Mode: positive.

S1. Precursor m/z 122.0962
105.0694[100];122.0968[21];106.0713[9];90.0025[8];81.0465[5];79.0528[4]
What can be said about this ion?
Composition C8H12N+; not identified further. Likely class: Benzene and substituted derivatives. (p = 1.00). Retention time: 5.8 min.
Peaks:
- 79.0528: C6H7+ loss of C2H5N
- 105.0694: C8H9+ loss of NH3
- 122.0968: C8H12N+ (precursor)

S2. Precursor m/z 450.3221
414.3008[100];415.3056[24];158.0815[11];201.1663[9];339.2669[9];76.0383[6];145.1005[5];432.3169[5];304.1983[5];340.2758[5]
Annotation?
[M+H]+ of C26H43NO5. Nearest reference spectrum Glycoursodeoxycholic acid, N(CC(=O)O)C(=O)CCC(C)C1CCC2C3C(O)CC4CC(O)CCC4(C)C3CCC12C; the fit is partial, so an isomer is as likely. The spectrum does not separate it from glycodeoxycholic acid (CC(CCC(=O)NCC(=O)O)C1CCC2C3CCC4CC(O)CCC4(C)C3CC(O)C12C). Compound class: Lipids and lipid-like molecules / Steroids and steroid derivatives. Retention time: 3.6 min.
Peaks:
- 158.0815: C7H12NO3+
- 339.2669: C24H35O+
- 414.3008: C26H40NO3+ loss of 2 H2O

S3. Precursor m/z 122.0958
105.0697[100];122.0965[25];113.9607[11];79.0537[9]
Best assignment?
Composition C8H12N+; not identified further. (p = 0.92). Retention time: 4.6 min.
Peaks:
- 79.0537: C6H7+ loss of C2H5N
- 105.0697: C8H9+ loss of NH3
- 122.0965: C8H12N+ (precursor)

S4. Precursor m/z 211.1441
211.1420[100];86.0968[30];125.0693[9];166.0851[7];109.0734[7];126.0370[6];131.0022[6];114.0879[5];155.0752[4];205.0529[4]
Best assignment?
C11H19N2O2+; most likely C11H18N2O2 as [M+H]+. No structure assigned. (p = 0.92). Retention time: 6.1 min.
Peaks:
- 86.0968: C5H12N+
- 125.0693: C6H9N2O+ loss of C5H10O
- 166.0851: C9H12NO2+ loss of C2H7N
- 211.1420: C11H19N2O2+ (precursor)

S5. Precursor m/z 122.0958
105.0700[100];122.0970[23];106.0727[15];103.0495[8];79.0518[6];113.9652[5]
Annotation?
Composition C8H12N+; not identified further. Likely class: Benzene and substituted derivatives. (p = 1.00). Retention time: 3.7 min.
Peaks:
- 105.0700: C8H9+ loss of NH3
- 122.0970: C8H12N+ (precursor)

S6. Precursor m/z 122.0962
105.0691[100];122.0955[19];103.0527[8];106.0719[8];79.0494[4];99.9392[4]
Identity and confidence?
Composition C8H12N+; not identified further. Likely class: Benzene and substituted derivatives. (p = 1.00). Retention time: 4.7 min.
Peaks:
- 105.0691: C8H9+ loss of NH3
- 122.0955: C8H12N+ (precursor)

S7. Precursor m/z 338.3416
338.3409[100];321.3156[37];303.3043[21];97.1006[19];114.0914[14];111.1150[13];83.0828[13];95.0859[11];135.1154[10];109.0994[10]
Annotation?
C22H44NO+; most likely C22H43NO as [M+H]+. No structure assigned. Likely class: Fatty Acyls. (p = 0.97). Retention time: 7.8 min.
Peaks:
- 95.0859: C7H11+
- 97.1006: C7H13+
- 114.0914: C6H12NO+
- 135.1154: C10H15+
- 303.3043: C22H39+ loss of H2O + NH3
- 321.3156: C22H41O+ loss of NH3
- 338.3409: C22H44NO+ (precursor)

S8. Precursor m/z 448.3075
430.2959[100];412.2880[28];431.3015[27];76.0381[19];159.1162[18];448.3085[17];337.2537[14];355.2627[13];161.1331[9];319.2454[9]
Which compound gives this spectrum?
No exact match. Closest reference: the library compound, CC(CCC(=O)OCCN)C1CCC2C3CCC4CC(=O)CCC4(C)C3CC(O)C12C ([M+H]+ 434.3265), shifted by +13.9793 (+O -H2). 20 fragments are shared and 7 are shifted. Likely C26H41NO5, observed as [M+H]+. The formula is firmer than the structure. Retention time: 3.3 min.
Peaks:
- 76.0381: C2H6NO2+
- 159.1162: C12H15+
- 319.2454: C17H35O5+
- 337.2537: C24H33O+
- 355.2627: C24H35O2+ loss of C2H7NO3
- 430.2959: C26H40NO4+ loss of H2O
- 448.3085: C26H42NO5+ (precursor)

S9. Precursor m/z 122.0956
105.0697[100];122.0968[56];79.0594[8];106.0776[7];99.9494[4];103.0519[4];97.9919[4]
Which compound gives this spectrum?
Composition C8H12N+; not identified further. Likely class: Benzene and substituted derivatives. (p = 1.00). Retention time: 4.7 min.
Peaks:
- 105.0697: C8H9+ loss of NH3
- 122.0968: C8H12N+ (precursor)

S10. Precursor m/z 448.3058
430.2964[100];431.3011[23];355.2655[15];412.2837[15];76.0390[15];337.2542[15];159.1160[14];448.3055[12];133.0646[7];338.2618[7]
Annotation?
C26H42NO5+; most likely C26H41NO5 as [M+H]+. No structure assigned. Likely class: Steroids and steroid derivatives. (p = 0.91). Retention time: 3.3 min.
Peaks:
- 76.0390: C2H6NO2+
- 133.0646: C9H9O+
- 159.1160: C12H15+
- 412.2837: C26H38NO3+ loss of 2 H2O
- 430.2964: C26H40NO4+ loss of H2O
- 448.3055: C26H42NO5+ (precursor)

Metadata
Species named by the depositors: Homo sapiens
MS platform: maXis
This injection: material: culture supernatant; strain: Lactobacillus gasseri EX336960VC15; medium: brain heart infusion broth; extract: SPE, 100% methanol elution; setting: anaerobic; method: C18 reverse phase, positive ESI, maXis Impact HD
Data set: HMP cultures full set
